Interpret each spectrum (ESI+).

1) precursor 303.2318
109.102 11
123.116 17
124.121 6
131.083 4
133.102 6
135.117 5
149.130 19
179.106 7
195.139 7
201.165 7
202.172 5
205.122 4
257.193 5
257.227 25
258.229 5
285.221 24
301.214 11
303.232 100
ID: Composition C20H31O2+; not identified further. Class: Prenol lipids. Eluted at 5.3 min.
Assigned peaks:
109.102: C8H13+ (loss of C12H18O2)
123.116: C9H15+ (loss of C11H16O2)
133.102: C10H13+ (loss of C10H18O2)
135.117: C10H15+ (loss of C10H16O2)
179.106: C11H15O2+ (loss of C9H16)
195.139: C12H19O2+ (loss of C8H12)
201.165: C15H21+ (loss of C5H10O2)
205.122: C13H17O2+ (loss of C7H14)
257.227: C19H29+ (loss of CH2O2)
285.221: C20H29O+ (loss of H2O)
303.232: C20H31O2+ (precursor)
Candidates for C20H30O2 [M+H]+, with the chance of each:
(5xi,9xi,13alpha)-Pimara-7,15-dien-18-oic acid, C=CC1(C)CCC2C(=CCC3C(C)(C(=O)O)CCCC23C)C1: 6%
C=CC1(C)C=C2CCC3C(C)(C(=O)O)CCCC3(C)C2CC1: 5%
not listed: 89%

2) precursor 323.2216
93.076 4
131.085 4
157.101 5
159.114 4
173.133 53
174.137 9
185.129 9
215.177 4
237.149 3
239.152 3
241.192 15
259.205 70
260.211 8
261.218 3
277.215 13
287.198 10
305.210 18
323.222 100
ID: Composition C19H31O4+; not identified further. Eluted at 4.8 min.
Assigned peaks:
131.085: C10H11+ (loss of C9H20O4)
157.101: C12H13+ (loss of C7H18O4)
173.133: C13H17+ (loss of C6H14O4)
215.177: C16H23+ (loss of C3H8O4)
237.149: C14H21O3+ (loss of C5H10O)
241.192: C18H25+ (loss of CH6O4)
259.205: C18H27O+ (loss of CH2O2 + H2O)
261.218: C18H29O+ (loss of CH2O3)
277.215: C18H29O2+ (loss of CH2O2)
287.198: C19H27O2+ (loss of 2 H2O)
305.210: C19H29O3+ (loss of H2O)
323.222: C19H31O4+ (precursor)

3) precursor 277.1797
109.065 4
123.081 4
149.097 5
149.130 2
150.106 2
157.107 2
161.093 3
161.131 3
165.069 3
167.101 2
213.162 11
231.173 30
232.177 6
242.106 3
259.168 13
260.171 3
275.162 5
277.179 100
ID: Composition C17H25O3+; not identified further. Eluted at 4.3 min.
Assigned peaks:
109.065: C7H9O+ (loss of C10H16O2)
123.081: C8H11O+ (loss of C9H14O2)
149.097: C10H13O+ (loss of C7H12O2)
149.130: C11H17+ (loss of C6H8O3)
161.131: C12H17+ (loss of C5H8O3)
213.162: C16H21+ (loss of CH2O2 + H2O)
231.173: C16H23O+ (loss of CH2O2)
259.168: C17H23O2+ (loss of H2O)
277.179: C17H25O3+ (precursor)

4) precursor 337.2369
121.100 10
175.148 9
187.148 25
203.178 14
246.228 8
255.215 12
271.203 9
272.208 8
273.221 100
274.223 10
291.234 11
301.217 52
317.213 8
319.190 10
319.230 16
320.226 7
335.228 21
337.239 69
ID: Composition C20H33O4+; not identified further. Eluted at 5.1 min.
Assigned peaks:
121.100: C9H13+
175.148: C13H19+ (loss of C7H14O4)
187.148: C14H19+ (loss of C6H14O4)
203.178: C15H23+ (loss of C5H10O4)
271.203: C19H27O+ (loss of CH6O3)
273.221: C19H29O+ (loss of CH2O2 + H2O)
291.234: C19H31O2+ (loss of CH2O2)
301.217: C20H29O2+ (loss of 2 H2O)
319.230: C20H31O3+ (loss of H2O)
337.239: C20H33O4+ (precursor)

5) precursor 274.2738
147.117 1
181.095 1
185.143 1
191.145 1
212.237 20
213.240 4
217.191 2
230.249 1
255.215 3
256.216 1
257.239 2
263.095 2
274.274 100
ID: Composition C16H36NO2+; not identified further. Eluted at 4.8 min.
Assigned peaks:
212.237: C14H30N+ (loss of C2H6O2)
230.249: C14H32NO+ (loss of C2H4O)
274.274: C16H36NO2+ (precursor)

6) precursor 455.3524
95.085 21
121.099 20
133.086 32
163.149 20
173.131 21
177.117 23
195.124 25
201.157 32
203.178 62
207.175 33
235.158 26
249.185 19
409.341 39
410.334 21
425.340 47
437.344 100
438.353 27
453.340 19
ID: Composition C30H47O3+; not identified further. Eluted at 5.9 min.
Assigned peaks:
95.085: C7H11+
163.149: C12H19+
173.131: C13H17+
203.178: C15H23+
207.175: C14H23O+
249.185: C16H25O2+
409.341: C29H45O+ (loss of CH2O2)
425.340: C29H45O2+ (loss of CH2O)
437.344: C30H45O2+ (loss of H2O)

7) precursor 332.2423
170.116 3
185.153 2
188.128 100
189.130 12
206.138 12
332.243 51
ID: C17H34NO5+; most likely C17H33NO5 as [M+H]+. No structure assigned. Class: Fatty Acyls. Eluted at 4.9 min.
Assigned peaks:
188.128: C9H18NO3+ (loss of C8H16O2)
206.138: C9H20NO4+ (loss of C8H14O)
332.243: C17H34NO5+ (precursor)
Candidates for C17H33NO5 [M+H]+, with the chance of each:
CCCCCCCC(=O)OCCCNC(=O)C(O)C(C)(C)CO (in silico): 18%
not listed: 82%

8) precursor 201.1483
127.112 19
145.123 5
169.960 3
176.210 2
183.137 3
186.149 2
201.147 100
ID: Composition C11H21O3+; not identified further. Eluted at 4.3 min.
Assigned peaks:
127.112: C8H15O+ (loss of C3H6O2)
145.123: C8H17O2+ (loss of C3H4O)
183.137: C11H19O2+ (loss of H2O)
201.147: C11H21O3+ (precursor)

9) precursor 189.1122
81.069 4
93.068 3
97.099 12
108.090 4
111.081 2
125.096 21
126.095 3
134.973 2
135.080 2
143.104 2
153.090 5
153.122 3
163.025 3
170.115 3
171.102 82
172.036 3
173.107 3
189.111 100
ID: Azelaic acid, C9H16O4, [M+H]+, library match (level 2). SMILES O=C(O)CCCCCCCC(=O)O. Class: Lipids and lipid-like molecules > Fatty Acyls. Eluted at 3.1 min.
Assigned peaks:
81.069: C6H9+ (loss of C3H8O4)
93.068: C7H9+ (loss of C2H8O4)
97.099: C7H13+ (loss of C2H4O4)
125.096: C8H13O+ (loss of CH2O2 + H2O)
135.080: C9H11O+ (loss of 3 H2O)
153.090: C9H13O2+ (loss of 2 H2O)
171.102: C9H15O3+ (loss of H2O)
189.111: C9H17O4+ (precursor)

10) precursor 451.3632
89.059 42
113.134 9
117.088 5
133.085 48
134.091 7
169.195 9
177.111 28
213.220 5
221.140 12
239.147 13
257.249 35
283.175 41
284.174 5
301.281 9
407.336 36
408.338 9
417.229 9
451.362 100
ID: C24H51O7+; most likely C24H50O7 as [M+H]+. No structure assigned. Class: Organooxygen compounds. Eluted at 6.7 min.
Assigned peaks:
113.134: C8H17+
169.195: C12H25+
213.220: C14H29O+
239.147: C10H23O6+
257.249: C16H33O2+ (loss of C8H18O5)
283.175: C12H27O7+ (loss of C12H24)
407.336: C22H47O6+ (loss of C2H4O)
451.362: C24H51O7+ (precursor)
Candidates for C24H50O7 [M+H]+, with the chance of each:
Hexaethylene glycol monododecyl ether, CCCCCCCCCCCCOCCOCCOCCOCCOCCOCCO: 46%
not listed: 54%

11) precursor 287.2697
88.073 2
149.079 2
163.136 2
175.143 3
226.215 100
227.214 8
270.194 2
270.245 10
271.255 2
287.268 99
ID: C16H35N2O2+; most likely C16H34N2O2 as [M+H]+. No structure assigned. Eluted at 4.6 min.
Assigned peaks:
226.215: C14H28NO+ (loss of C2H7NO)
227.214: C13H27N2O+ (loss of C3H8O)
270.245: C16H32NO2+ (loss of NH3)
287.268: C16H35N2O2+ (precursor)
Candidates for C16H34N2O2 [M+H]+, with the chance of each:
N-[2-(2-hydroxyethylamino)ethyl]dodecanamide, CCCCCCCCCCCC(=O)NCCNCCO: 47%
N-(2-aminoethyl)-N-(2-hydroxyethyl)dodecanamide, CCCCCCCCCCCC(=O)N(CCN)CCO: 5%
not listed: 48%

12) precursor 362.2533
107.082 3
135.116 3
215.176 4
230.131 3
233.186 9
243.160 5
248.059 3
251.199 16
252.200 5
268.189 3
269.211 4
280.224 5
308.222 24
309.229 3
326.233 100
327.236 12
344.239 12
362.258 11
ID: C18H36NO6+; most likely C18H35NO6 as [M+H]+. No structure assigned. Class: Carboxylic acids and derivatives. Eluted at 3.3 min.
Assigned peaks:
243.160: C13H23O4+ (loss of C5H13NO2)
251.199: C16H27O2+ (loss of C2H9NO4)
280.224: C17H30NO2+ (loss of CH6O4)
308.222: C18H30NO3+ (loss of 3 H2O)
326.233: C18H32NO4+ (loss of 2 H2O)
344.239: C18H34NO5+ (loss of H2O)
Candidates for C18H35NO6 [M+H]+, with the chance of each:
O=C(O)CNC(=O)CCCCCCCC(O)C(O)CCCCCCO (in silico): 17%
not listed: 83%

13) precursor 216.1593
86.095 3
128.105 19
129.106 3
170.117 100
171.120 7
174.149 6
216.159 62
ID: Best structure, with high confidence: Ethyl 3-(N-butylacetamido)propionate, CCCCN(CCC(=O)OCC)C(C)=O (C11H21NO3, [M+H]+). Class: Carboxylic acids and derivatives. Eluted at 3.9 min.
Assigned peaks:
128.105: C7H14NO+ (piece *CN(CCCC)C(C)=O)
170.117: C9H16NO2+ (loss of C2H6O)
174.149: C9H20NO2+ (loss of C2H2O)
216.159: C11H22NO3+ (precursor)
Candidates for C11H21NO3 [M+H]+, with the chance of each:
Ethyl 3-(N-butylacetamido)propionate, CCCCN(CCC(=O)OCC)C(C)=O: 92%
not listed: 8%

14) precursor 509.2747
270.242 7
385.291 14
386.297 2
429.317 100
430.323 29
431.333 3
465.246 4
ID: C22H46NaO9S+; most likely C22H46O9S as [M+Na]+. No structure assigned. Class: Organic sulfuric acids and derivatives. Eluted at 5.9 min.
Assigned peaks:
385.291: C20H42NaO5+ (loss of C2H4O4S)
429.317: C22H46NaO6+ (loss of SO3)
Candidates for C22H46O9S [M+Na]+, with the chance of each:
C12-alkyl-5-ethoxy-sulfate, CCCCCCCCCCCCOCCOCCOCCOCCOCCOS(=O)(=O)O: 43%
not listed: 57%

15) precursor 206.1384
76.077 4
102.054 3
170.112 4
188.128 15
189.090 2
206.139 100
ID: Best structure, with high confidence: Dexpanthenol, CC(C)(CO)C(O)C(=O)NCCCO (C9H19NO4, [M+H]+). Class: Fatty Acyls. Eluted at 4.1 min.
Assigned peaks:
76.077: C3H10NO+ (loss of C6H10O3)
102.054: C4H8NO2+ (piece *C(=O)NCCCO)
188.128: C9H18NO3+ (loss of H2O)
206.139: C9H20NO4+ (precursor)
Candidates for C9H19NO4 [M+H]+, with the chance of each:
Dexpanthenol, CC(C)(CO)C(O)C(=O)NCCCO: 93%
not listed: 7%

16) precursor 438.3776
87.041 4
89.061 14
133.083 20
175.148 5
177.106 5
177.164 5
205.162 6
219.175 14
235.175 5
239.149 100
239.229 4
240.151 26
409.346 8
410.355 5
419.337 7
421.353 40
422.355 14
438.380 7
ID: Composition C23H52NO6+; not identified further. Another ion of the same compound would help confirm this. Eluted at 7.0 min.
Assigned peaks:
175.148: C13H19+
177.164: C13H21+
219.175: C15H23O+
239.149: C10H23O6+ (loss of C13H29N)
421.353: C23H49O6+ (loss of NH3)
438.380: C23H52NO6+ (precursor)

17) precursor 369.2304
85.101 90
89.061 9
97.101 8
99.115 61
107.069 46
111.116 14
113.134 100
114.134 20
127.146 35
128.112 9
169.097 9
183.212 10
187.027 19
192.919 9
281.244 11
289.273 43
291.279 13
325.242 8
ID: C17H37O6S+; most likely C17H36O6S as [M+H]+. No structure assigned. Class: Organic sulfuric acids and derivatives. Eluted at 5.9 min.
Assigned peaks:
85.101: C6H13+
89.061: C4H9O2+
97.101: C7H13+
99.115: C7H15+
107.069: C4H11O3+
111.116: C8H15+
113.134: C8H17+
183.212: C13H27+ (loss of C4H10O6S)
187.027: C4H11O6S+ (loss of C13H26)
289.273: C17H37O3+ (loss of SO3)
Candidates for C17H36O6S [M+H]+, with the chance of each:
2-(2-tridecoxyethoxy)ethyl hydrogen sulfate, CCCCCCCCCCCCCOCCOCCOS(=O)(=O)O: 27%
2-(2-tridecan-2-yloxyethoxy)ethyl hydrogen sulfate, CCCCCCCCCCCC(C)OCCOCCOS(=O)(=O)O: 7%
not listed: 66%

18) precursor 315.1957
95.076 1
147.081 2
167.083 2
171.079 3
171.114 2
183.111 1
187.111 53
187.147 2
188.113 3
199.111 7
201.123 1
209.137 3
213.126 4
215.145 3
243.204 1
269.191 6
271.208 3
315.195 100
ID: Formula C20H26O3, ion [M+H]+. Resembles 1,4a-dimethyl-9-oxo-7-propan-2-yl-3,4,10,10a-tetrahydro-2H-phenanthrene-1-carboxylic acid (CC(C)c1ccc2c(c1)C(=O)CC1C(C)(C(=O)O)CCCC21C) but not peak for peak; possibly an isomer. (Lipids and lipid-like molecules / Prenol lipids). Eluted at 5.7 min.
Assigned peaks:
147.081: C10H11O+ (loss of C10H16O2)
171.079: C12H11O+ (loss of C8H16O2)
187.111: C13H15O+ (loss of C7H12O2)
199.111: C14H15O+ (loss of C6H12O2)
213.126: C15H17O+ (loss of C5H10O2)
269.191: C19H25O+ (loss of CH2O2)
315.195: C20H27O3+ (precursor)

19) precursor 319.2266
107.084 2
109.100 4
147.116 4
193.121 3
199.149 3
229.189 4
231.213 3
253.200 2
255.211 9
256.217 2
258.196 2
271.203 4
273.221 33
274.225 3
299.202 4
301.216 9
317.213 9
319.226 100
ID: Composition C20H31O3+; not identified further. Eluted at 5.8 min.
Assigned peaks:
107.084: C8H11+
109.100: C8H13+
147.116: C11H15+ (loss of C9H16O3)
193.121: C12H17O2+ (loss of C8H14O)
199.149: C15H19+ (loss of C5H12O3)
231.213: C17H27+ (loss of C3H4O3)
255.211: C19H27+ (loss of CH2O2 + H2O)
271.203: C19H27O+ (loss of CH4O2)
273.221: C19H29O+ (loss of CH2O2)
301.216: C20H29O2+ (loss of H2O)
319.226: C20H31O3+ (precursor)

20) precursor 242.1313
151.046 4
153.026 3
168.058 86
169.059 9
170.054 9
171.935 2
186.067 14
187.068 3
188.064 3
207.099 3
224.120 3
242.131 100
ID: Best structure, with high confidence: threo-Dihydrobupropion, CC(NC(C)(C)C)C(O)c1cccc(Cl)c1 (C13H20ClNO, [M+H]+). Class: Benzene and substituted derivatives. Eluted at 3.2 min.
Assigned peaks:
168.058: C9H11ClN+ (loss of C4H10O)
186.067: C9H13ClNO+ (piece *NC(C)C(O)c1cccc(Cl)c1)
242.131: C13H21ClNO+ (precursor)
Candidates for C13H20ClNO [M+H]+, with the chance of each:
threo-Dihydrobupropion, CC(NC(C)(C)C)C(O)c1cccc(Cl)c1: 95%
not listed: 5%

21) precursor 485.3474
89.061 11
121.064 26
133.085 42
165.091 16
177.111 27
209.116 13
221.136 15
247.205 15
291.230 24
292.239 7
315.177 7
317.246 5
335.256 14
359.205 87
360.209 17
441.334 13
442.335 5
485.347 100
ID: C27H49O7+; most likely C27H48O7 as [M+H]+. No structure assigned. Class: Benzene and substituted derivatives. Eluted at 6.5 min.
Assigned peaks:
121.064: C8H9O+
165.091: C10H13O2+
209.116: C12H17O3+
247.205: C17H27O+
291.230: C19H31O2+ (loss of C8H18O5)
315.177: C16H27O6+ (loss of C11H22O)
335.256: C21H35O3+ (loss of C6H14O4)
359.205: C18H31O7+ (loss of C9H18)
485.347: C27H49O7+ (precursor)
Candidates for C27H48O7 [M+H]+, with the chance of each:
CCCCCCC(C)(C)c1ccc(OCCOCCOCCOCCOCCOCCO)cc1: 26%
CCCCCCCCCc1ccc(OCCOCCOCCOCCOCCOCCO)cc1: 5%
not listed: 69%

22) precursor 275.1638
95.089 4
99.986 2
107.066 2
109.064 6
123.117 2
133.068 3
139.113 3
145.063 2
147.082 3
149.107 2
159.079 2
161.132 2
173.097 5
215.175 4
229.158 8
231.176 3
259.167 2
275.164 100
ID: Composition C17H23O3+; not identified further. Eluted at 4.3 min.
Assigned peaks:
109.064: C7H9O+ (loss of C10H14O2)
123.117: C9H15+ (loss of C8H8O3)
139.113: C9H15O+ (loss of C8H8O2)
159.079: C11H11O+ (loss of C6H12O2)
161.132: C12H17+ (loss of C5H6O3)
173.097: C12H13O+ (loss of C5H10O2)
229.158: C16H21O+ (loss of CH2O2)
231.176: C16H23O+ (loss of CO2)
275.164: C17H23O3+ (precursor)
Candidates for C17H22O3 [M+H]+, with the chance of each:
CC1(C(=O)O)CCCC2(C)C3=CC(=O)CCC3=CCC12: 12%
Podocarpic acid, CC1(C(=O)O)CCCC2(C)c3cc(O)ccc3CCC12: 10%
not listed: 78%

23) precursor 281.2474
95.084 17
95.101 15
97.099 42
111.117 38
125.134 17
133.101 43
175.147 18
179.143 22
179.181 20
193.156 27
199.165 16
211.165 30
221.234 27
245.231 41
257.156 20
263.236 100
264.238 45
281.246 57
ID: Composition C18H33O2+; not identified further. Eluted at 6.1 min.
Assigned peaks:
95.084: C7H11+ (loss of C11H22O2)
97.099: C7H13+ (loss of C11H20O2)
111.117: C8H15+ (loss of C10H18O2)
133.101: C10H13+ (loss of C8H20O2)
179.143: C12H19O+ (loss of C6H14O)
179.181: C13H23+ (loss of C5H10O2)
263.236: C18H31O+ (loss of H2O)
281.246: C18H33O2+ (precursor)

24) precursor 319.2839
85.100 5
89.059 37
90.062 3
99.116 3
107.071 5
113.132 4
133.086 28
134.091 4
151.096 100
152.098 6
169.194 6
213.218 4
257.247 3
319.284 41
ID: Triethylene Glycol Monododecyl Ether, C18H38O4, [M+H]+, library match (level 2). SMILES C(CCCCCC)CCCCCOCCOCCOCCO Chain isomers are possible. Eluted at 6.7 min.
Assigned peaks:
85.100: C6H13+
99.116: C7H15+
107.071: C4H11O3+
113.132: C8H17+
151.096: C6H15O4+ (loss of C12H24)
319.284: C18H39O4+ (precursor)

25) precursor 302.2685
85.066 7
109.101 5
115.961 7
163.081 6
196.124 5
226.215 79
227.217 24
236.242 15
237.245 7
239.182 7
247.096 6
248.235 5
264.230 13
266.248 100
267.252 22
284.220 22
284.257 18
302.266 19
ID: C17H36NO3+; most likely C17H35NO3 as [M+H]+. No structure assigned. Eluted at 4.6 min.
Assigned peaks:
85.066: C5H9O+
109.101: C8H13+ (loss of C9H23NO3)
226.215: C14H28NO+ (loss of C3H8O2)
248.235: C17H30N+ (loss of 3 H2O)
266.248: C17H32NO+ (loss of 2 H2O)
284.257: C17H34NO2+ (loss of H2O)
302.266: C17H36NO3+ (precursor)
Candidates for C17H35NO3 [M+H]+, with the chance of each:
2-(hydroxymethyl)-6-undecylpiperidine-3,4-diol, CCCCCCCCCCCC1CC(O)C(O)C(CO)N1: 7%
2-dodecyl-5-(hydroxymethyl)pyrrolidine-3,4-diol, CCCCCCCCCCCCC1NC(CO)C(O)C1O: 6%
not listed: 87%

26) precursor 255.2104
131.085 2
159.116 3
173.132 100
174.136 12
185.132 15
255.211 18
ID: Composition C19H27+; not identified further. Eluted at 6.5 min.
Assigned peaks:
173.132: C13H17+ (loss of C6H10)
185.132: C14H17+ (loss of C5H10)
255.211: C19H27+ (precursor)
Candidates, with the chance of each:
C=C1CCCC2(C)c3ccc(C(C)C)cc3CCC12 as [M+H]+: 30%
18-Norabieta-8,11,13-trien-4-ol, CC(C)c1ccc2c(c1)CCC1C(C)(O)CCCC21C as [M+H-H2O]+: 28%
C=C1CCC(C)C2c3ccc(C(C)C)cc3CCC12 as [M+H]+: 6%
CC1=CCC2(C)c3ccc(C(C)C)cc3CCC2C1 as [M+H]+: 5%
not listed: 31%

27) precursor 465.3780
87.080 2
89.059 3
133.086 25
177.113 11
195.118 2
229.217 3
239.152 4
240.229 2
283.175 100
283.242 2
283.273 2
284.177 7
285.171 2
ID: C25H53O7+; most likely C25H52O7 as [M+H]+. No structure assigned. Class: Organooxygen compounds. Eluted at 7.0 min.
Assigned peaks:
283.175: C12H27O7+ (loss of C13H26)
Candidates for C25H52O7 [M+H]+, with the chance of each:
CCCCCCCCCCCCCOCCOCCOCCOCCOCCOCCO: 8%
CCCCCCCCC(CCCC)OCCOCCOCCOCCOCCOCCO: 4%
CCCCCCCC(CCCCC)OCCOCCOCCOCCOCCOCCO: 4%
CCCCCCCCCCCC(C)OCCOCCOCCOCCOCCOCCO (in silico): 3%
not listed: 81%

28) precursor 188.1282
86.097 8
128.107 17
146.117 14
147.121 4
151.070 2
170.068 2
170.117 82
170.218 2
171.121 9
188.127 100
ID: C9H18NO3+; most likely C9H17NO3 as [M+H]+. No structure assigned. Eluted at 2.8 min.
Assigned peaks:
86.097: C5H12N+ (loss of C4H6O3)
128.107: C7H14NO+ (loss of C2H4O2)
146.117: C7H16NO2+ (loss of C2H2O)
170.117: C9H16NO2+ (loss of H2O)
188.127: C9H18NO3+ (precursor)

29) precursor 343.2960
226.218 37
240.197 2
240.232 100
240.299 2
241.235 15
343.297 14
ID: Composition C19H39N2O3+; not identified further. Class: Carboxylic acids and derivatives. Eluted at 4.7 min.
Assigned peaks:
226.218: C14H28NO+ (loss of C5H11NO2)
240.232: C15H30NO+ (loss of C4H9NO2)
343.297: C19H39N2O3+ (precursor)

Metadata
Species: Homo sapiens
Acquired on: maXis
Preparation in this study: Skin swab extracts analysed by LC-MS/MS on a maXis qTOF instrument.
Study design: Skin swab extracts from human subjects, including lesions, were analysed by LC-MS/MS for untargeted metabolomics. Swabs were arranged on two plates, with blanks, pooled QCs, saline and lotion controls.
Material: skin swab extract
Project: skin swabs
MassIVE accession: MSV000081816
